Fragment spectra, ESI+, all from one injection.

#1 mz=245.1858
86.097;100.0 = C5H12N+ | 133.101;25.9 = C10H13+ | 132.102;12.5 = C6H14NO2+ | 193.123;11.9 | 151.112;10.7 | 211.133;10.2 | 84.081;7.6 = C5H10N+ | 87.100;6.6 | 147.117;5.3 | 69.070;4.7 = C5H9+ | 175.112;4.3 | 72.081;3.8 = C4H10N+ | 245.189;3.6 | 128.107;3.5 | 155.070;3.5
Interpretation: Formula C12H24N2O3, ion [M+H]+. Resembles H-Leu-Ile-OH (CCC(C)C(NC(=O)C(N)CC(C)C)C(=O)O) but not peak for peak; possibly an isomer. Could also be Leucylleucine (CC(C)CC(N)C(=O)NC(CC(C)C)C(=O)O). Eluted at 2.2 min.

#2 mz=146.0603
146.060;100.0 = C9H8NO+ (precursor) | 128.050;13.0 = C9H6N+ (H2O lost) | 118.065;2.7 = C8H8N+ (CO lost) | 84.081;2.4 | 129.053;1.5 | 130.087;1.2 | 91.054;1.0 = C7H7+ (C2HNO lost) | 99.044;0.7 | 134.023;0.7 | 100.112;0.6
Interpretation: Composition C9H8NO+; not identified further. Estimated probability 1.00. Eluted at 2.1 min.

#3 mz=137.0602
137.060;100.0 = C8H9O2+ (precursor) | 91.054;68.8 = C7H7+ (CH2O2 lost) | 119.049;45.8 = C8H7O+ (H2O lost) | 92.058;6.7 | 109.065;4.8 = C7H9O+ (CO lost) | 120.053;4.7 | 81.070;2.9 = C6H9+ (C2O2 lost)
Interpretation: Composition C8H9O2+; not identified further. May be an in-source fragment. Estimated probability 1.00. Eluted at 2.3 min.

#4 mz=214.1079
168.102;100.0 = C9H14NO2+ (CH2O2 lost) | 135.117;32.4 | 169.106;12.2 | 84.081;10.2 = C5H10N+ | 154.123;8.6 | 86.097;8.5 = C5H12N+ | 82.065;7.8 = C5H8N+ | 126.055;7.4 = C6H8NO2+ (C4H8O2 lost) | 197.130;7.0 | 136.121;6.6 | 133.101;6.1 | 126.092;6.0 = C7H12NO+ (C3H4O3 lost) | 70.065;5.6 = C4H8N+ | 170.118;4.7 = C9H16NO2+ (CO2 lost) | 177.128;4.4 | 195.140;4.0 | 72.081;3.8 | 172.133;3.8
Interpretation: Ion C10H16NO4+, likely [M+H]+ of C10H15NO4; structure open. Estimated probability 0.92. Eluted at 2.3 min.
Structure candidates for C10H15NO4 [M+H]+, most likely first: kainic acid, C=C(C)C1CNC(C(=O)O)C1CC(=O)O, p=0.18; CC1(C)OC(=O)CC2C(C(=O)O)NCC21, p=0.08; not listed, p=0.74

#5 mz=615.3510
86.097;100.0 = C5H12N+ | 101.071;74.8 = C4H9N2O+ | 84.045;54.4 = C4H6NO+ | 197.129;49.7 = C10H17N2O2+ | 70.065;43.9 = C4H8N+ | 196.145;39.1 = C10H18N3O+ | 120.081;34.6 = C8H10N+ | 224.139;24.5 = C11H18N3O2+ | 72.081;21.3 = C4H10N+ | 214.155;19.3 = C10H20N3O2+ | 84.081;18.2 = C5H10N+ | 242.150;17.2 = C11H20N3O3+ | 129.066;16.7 = C5H9N2O2+ | 226.082;16.4 | 356.193;15.9 | 191.118;15.9 = C11H15N2O+ | 353.182;15.6 | 225.127;15.4 = C16H17O+
Interpretation: Ion C26H47N8O9+, likely [M+H]+ of C26H46N8O9; structure open. Estimated probability 0.99. Eluted at 2.1 min.

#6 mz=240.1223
240.123;100.0 = C12H18NO4+ (precursor) | 194.118;55.1 = C11H16NO2+ (CH2O2 lost) | 84.081;16.7 = C5H10N+ | 86.097;12.5 = C5H12N+ | 126.055;11.3 = C6H8NO2+ | 175.124;10.5 | 211.144;7.0 | 195.124;6.5 | 70.065;5.9 = C4H8N+ | 148.112;5.6 = C10H14N+ (C2H4O4 lost) | 197.092;5.4 | 138.055;5.1 = C7H8NO2+ | 72.081;4.8 = C4H10N+ | 197.045;4.7 | 194.082;4.6 = C10H12NO3+ (C2H6O lost) | 110.072;3.9 | 69.070;3.8 = C5H9+ | 222.116;3.7
Interpretation: Ion C12H18NO4+, likely [M+H]+ of C12H17NO4; structure open. Estimated probability 0.96. Eluted at 2.0 min.

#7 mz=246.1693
86.097;100.0 = C5H12N+ | 133.103;42.4 | 193.123;18.1 = C12H17O2+ (2 H2O + NH3 lost) | 151.112;15.9 = C10H15O+ (C2H9NO3 lost) | 211.133;14.4 = C12H19O3+ (H2O + NH3 lost) | 84.081;14.0 = C5H10N+ | 87.100;9.3 | 147.117;8.6 = C11H15+ (CH9NO4 lost) | 132.102;8.1 = C6H14NO2+ | 72.081;7.9 = C4H10N+ | 155.071;7.5 | 175.115;7.4 | 69.070;6.1 = C5H9+ | 134.107;6.0 | 131.086;5.2 = C10H11+ | 91.054;5.1 = C7H7+ | 105.070;5.0 = C8H9+ | 120.081;5.0 = C8H10N+
Interpretation: Composition C12H24NO4+; not identified further. Estimated probability 0.99. Eluted at 2.2 min.

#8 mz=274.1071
274.107;100.0 = C15H16NO4+ (precursor) | 228.102;60.6 = C14H14NO2+ (CH2O2 lost) | 86.097;34.9 | 84.081;21.6 = C5H10N+ | 70.066;19.0 = C4H8N+ | 72.081;15.0 = C4H10N+ | 120.081;14.4 = C8H10N+ | 229.108;11.2 | 116.071;9.0 = C5H10NO2+ | 98.060;8.8 = C5H8NO+ | 131.130;8.1 | 258.207;6.3 | 132.102;6.2 | 229.137;5.8 | 129.102;5.7 | 130.086;5.6 | 265.086;5.3 | 69.070;4.9 = C5H9+
Interpretation: Ion C15H16NO4+, likely [M+H]+ of C15H15NO4; structure open. Estimated probability 0.80. Eluted at 2.3 min.

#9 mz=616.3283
86.097;100.0 = C5H12N+ | 197.129;80.7 = C10H17N2O2+ | 196.145;61.3 = C10H18N3O+ | 102.055;55.6 = C4H8NO2+ | 84.045;52.6 = C4H6NO+ | 214.155;42.4 = C10H20N3O2+ | 70.065;34.6 = C4H8N+ | 225.123;30.8 = C11H17N2O3+ | 224.140;28.1 = C11H18N3O2+ | 242.150;27.0 = C11H20N3O3+ | 129.066;19.4 = C5H9N2O2+ | 101.071;19.1 = C4H9N2O+ | 132.102;17.6 = C6H14NO2+ | 294.144;16.7 | 72.081;16.3 = C4H10N+ | 83.061;15.9 = C4H7N2+ | 226.082;14.8 | 371.193;14.8
Interpretation: Ion C26H46N7O10+, likely [M+H]+ of C26H45N7O10; structure open. Estimated probability 0.98. Eluted at 2.2 min.

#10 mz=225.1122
119.086;100.0 = C9H11+ | 179.107;39.2 = C11H15O2+ (CH2O2 lost) | 161.096;33.8 = C11H13O+ (CH2O2 + H2O lost) | 165.091;29.7 = C10H13O2+ (C2H4O2 lost) | 137.096;27.3 = C9H13O+ (C3H4O3 lost) | 133.101;23.9 = C10H13+ (C2H4O4 lost) | 91.054;12.5 = C7H7+ | 120.089;11.6 | 149.096;8.8 = C10H13O+ (C2H4O3 lost) | 117.070;7.8 = C9H9+ | 147.081;7.4 = C10H11O+ (C2H6O3 lost) | 189.091;7.4 = C12H13O2+ (2 H2O lost) | 167.107;7.3 = C10H15O2+ (C2H2O2 lost) | 121.101;7.0 | 125.060;6.7 = C7H9O2+ | 180.111;5.5 | 107.086;5.3 = C8H11+ | 162.100;4.9
Interpretation: Composition C12H17O4+; not identified further. Estimated probability 1.00. Eluted at 2.3 min.

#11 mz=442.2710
206.118;100.0 = C12H16NO2+ | 72.081;53.3 = C4H10N+ | 442.271;48.6 = C25H36N3O4+ (precursor) | 205.134;18.0 = C12H17N2O+ | 207.121;15.0 | 107.049;13.3 = C7H7O+ | 86.096;10.5 = C5H12N+ | 220.133;8.0 = C13H18NO2+ | 277.189;7.0 | 276.206;7.0 = C16H26N3O+ | 70.065;6.8 = C4H8N+ | 149.060;5.8 = C9H9O2+ | 294.217;5.6 = C16H28N3O2+ | 425.244;5.6 = C25H33N2O4+ (NH3 lost) | 112.112;4.2 = C7H14N+ | 223.144;3.1 | 84.081;3.0
Interpretation: Ion C25H36N3O4+, likely [M+H]+ of C25H35N3O4; structure open. Estimated probability 0.96. Eluted at 2.4 min.
Structure candidates for C25H35N3O4 [M+H]+, most likely first: NCCCCN(CCCNC(=O)CCc1ccc(O)cc1)C(=O)CCc1ccc(O)cc1 (in silico), p=0.17; O=C(CCc1ccc(O)cc1)NCCCCNCCCNC(=O)CCc1ccc(O)cc1 (in silico), p=0.03; not listed, p=0.80

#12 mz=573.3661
269.174;100.0 = C15H25O4+ | 233.154;22.8 = C15H21O2+ | 251.164;22.4 = C15H23O3+ | 270.178;18.2 | 193.123;7.8 = C12H17O2+ | 215.143;6.9 = C15H19O+ | 151.112;6.6 = C10H15O+ | 191.143;6.4 = C13H19O+ | 86.097;5.7 | 179.107;5.5 = C11H15O2+ | 135.081;5.2 = C9H11O+ | 173.133;5.1 = C13H17+ | 205.159;4.7 = C14H21O+ | 70.065;4.4 | 72.081;4.2 | 175.112;4.1 = C12H15O+ | 187.148;4.0 = C14H19+ | 234.157;4.0
Interpretation: Composition C30H53O10+; not identified further. Estimated probability 0.95. Eluted at 2.0 min.

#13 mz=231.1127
158.097;100.0 = C11H12N+ (C2H3NO2 lost) | 188.071;30.9 = C11H10NO2+ (C2H5N lost) | 214.087;30.2 = C13H12NO2+ (NH3 lost) | 86.097;27.6 | 72.081;25.9 | 173.133;20.5 | 168.081;18.2 = C12H10N+ (CH5NO2 lost) | 130.065;17.0 = C9H8N+ | 159.100;15.7 | 231.113;15.5 = C13H15N2O2+ (precursor) | 146.060;14.5 = C9H8NO+ (C4H7NO lost) | 168.138;8.7 | 133.101;8.2 | 144.081;7.3 = C10H10N+ (C3H5NO2 lost) | 186.149;7.2 | 84.081;7.1 | 154.065;6.7 = C11H8N+ (C2H7NO2 lost) | 74.024;6.4 = C2H4NO2+
Interpretation: Tentative: Tetrahydroharman-3-carboxylic acid (C13H14N2O2, [M+H]+), CC1NC(C(=O)O)Cc2c1[nH]c1ccccc21, or a close isomer. Eluted at 2.0 min.

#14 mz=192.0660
146.060;100.0 = C9H8NO+ (CH2O2 lost) | 133.101;22.7 | 192.066;15.3 = C10H10NO3+ (precursor) | 147.064;12.5 | 147.117;4.1 | 91.054;3.6
Interpretation: Ion C10H10NO3+, likely [M+H]+ of C10H9NO3; structure open. Estimated probability 0.99. Eluted at 2.3 min.
Structure candidates for C10H9NO3 [M+H]+, most likely first: 5-hydroxyindole-3-acetic acid, O=C(O)Cc1c[nH]c2ccc(O)cc12, p=0.43; (2-oxo-2,3-dihydro-1H-indol-3-yl)acetic acid, O=C(O)CC1C(O)=Nc2ccccc21, p=0.12; not listed, p=0.45

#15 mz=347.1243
347.124;100.0 = C17H19N2O6+ (precursor) | 329.113;82.1 = C17H17N2O5+ (H2O lost) | 86.097;73.6 = C5H12N+ | 72.081;53.5 = C4H10N+ | 330.118;46.7 | 311.102;43.4 = C17H15N2O4+ (2 H2O lost) | 70.065;35.5 = C4H8N+ | 84.081;33.3 = C5H10N+ | 301.118;29.8 = C16H17N2O4+ (CH2O2 lost) | 331.127;25.6 | 211.087;24.2 = C13H11N2O+ | 239.082;22.3 = C14H11N2O2+ | 187.108;20.0 | 293.091;19.7 = C17H13N2O3+ (3 H2O lost) | 120.081;15.9 = C8H10N+ | 116.071;15.8 = C5H10NO2+ | 201.124;14.0 | 110.072;14.0
Interpretation: Tentative composition C17H19N2O6+. Estimated probability 0.69. Eluted at 1.9 min.
Structure candidates for C17H18N2O6 [M+H]+, most likely first: O=C(O)c1cc2c([nH]c3ccccc32)c(C(O)CC(O)C(O)CO)n1 (in silico), p=0.11; not listed, p=0.89

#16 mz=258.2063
258.206;100.0 = C14H28NO3+ (precursor) | 240.196;44.4 = C14H26NO2+ (H2O lost) | 222.185;8.3 = C14H24NO+ (2 H2O lost) | 241.199;8.3 | 70.065;3.1 = C4H8N+ | 95.085;1.6 | 223.189;1.5
Interpretation: Ion C14H28NO3+, likely [M+H]+ of C14H27NO3; structure open. Estimated probability 0.95. Eluted at 2.2 min.
Structure candidates for C14H27NO3 [M+H]+, most likely first: CC1NC(CCCCCCCC(=O)O)CCC1O, p=0.21; not listed, p=0.79

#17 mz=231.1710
72.081;100.0 = C4H10N+ | 86.097;43.4 = C5H12N+ | 214.144;16.5 = C11H20NO3+ (NH3 lost) | 196.134;10.3 = C11H18NO2+ (H2O + NH3 lost) | 132.102;7.0 = C6H14NO2+ (C5H9NO lost) | 73.084;5.7 | 55.055;5.1 = C4H7+ | 84.081;4.0 = C5H10N+ | 231.170;3.8 = C11H23N2O3+ (precursor) | 62.061;3.3 | 87.100;3.1
Interpretation: Composition C11H23N2O3+; not identified further. Likely class: Carboxylic acids and derivatives. Estimated probability 1.00. Eluted at 2.2 min.

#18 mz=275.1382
70.065;100.0 = C4H8N+ | 275.138;17.3 = C15H19N2O3+ (precursor) | 86.097;13.4 = C5H12N+ | 84.081;9.4 = C5H10N+ | 144.081;6.1 = C10H10N+ | 72.081;5.5 = C4H10N+ | 71.069;5.2 | 116.071;5.1 = C5H10NO2+ | 120.081;4.9 = C8H10N+ | 132.081;3.7
Interpretation: Composition C15H19N2O3+; not identified further. Estimated probability 1.00. Eluted at 2.0 min.

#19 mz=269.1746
269.174;100.0 = C15H25O4+ (precursor) | 233.154;62.2 = C15H21O2+ (2 H2O lost) | 251.164;39.4 = C15H23O3+ (H2O lost) | 135.081;37.8 = C9H11O+ | 179.107;36.7 = C11H15O2+ (C4H10O2 lost) | 191.143;35.0 = C13H19O+ (C2H6O3 lost) | 133.101;32.1 = C10H13+ | 173.133;31.9 = C13H17+ (C2H8O4 lost) | 95.086;31.7 = C7H11+ | 107.086;31.4 = C8H11+ | 151.112;29.7 = C10H15O+ | 81.070;29.4 = C6H9+ | 193.123;28.5 = C12H17O2+ (C3H8O2 lost) | 93.070;28.0 = C7H9+ | 215.143;26.7 = C15H19O+ (3 H2O lost) | 109.101;22.8 = C8H13+ | 175.112;22.4 = C12H15O+ (C3H10O3 lost) | 187.148;22.2 = C14H19+ (CH6O4 lost)
Interpretation: Composition C15H25O4+; not identified further. Estimated probability 1.00. Eluted at 2.0 min.

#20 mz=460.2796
86.097;100.0 = C5H12N+ | 133.061;21.6 = C4H9N2O3+ | 70.065;20.2 = C4H8N+ | 246.145;17.6 = C10H20N3O4+ | 187.145;16.7 = C9H19N2O2+ | 72.081;14.9 = C4H10N+ | 84.045;13.4 = C4H6NO+ | 197.129;13.4 = C10H17N2O2+ | 215.139;12.5 = C10H19N2O3+ | 116.071;9.9 = C5H10NO2+ | 84.081;9.2 = C5H10N+ | 310.212;8.4 = C16H28N3O3+ | 229.118;6.6 = C10H17N2O4+ | 101.071;6.4 = C4H9N2O+ | 87.100;5.8 | 102.055;5.6 = C4H8NO2+ | 120.081;5.5 = C8H10N+ | 129.103;4.9 = C6H13N2O+
Interpretation: Ion C20H38N5O7+, likely [M+H]+ of C20H37N5O7; structure open. Estimated probability 0.98. Eluted at 2.0 min.

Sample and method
Species: Mus musculus
MS platform: Q-Exactive
Preparation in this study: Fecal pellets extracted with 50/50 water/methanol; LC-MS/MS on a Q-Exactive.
Sample: medium: high-fat diet; treatment: room air control; setting: On counter; dose: 8 weeks; genotype: LDLR knockout; material: feces; time: collection 1; cage: 4; extract: 50/50 water/methanol; latitude and longitude as deposited: 32.84 N, 117.26 W
Study: Mouse Fecal Metabolites
Keywords: Mouse, Fecal, Feces
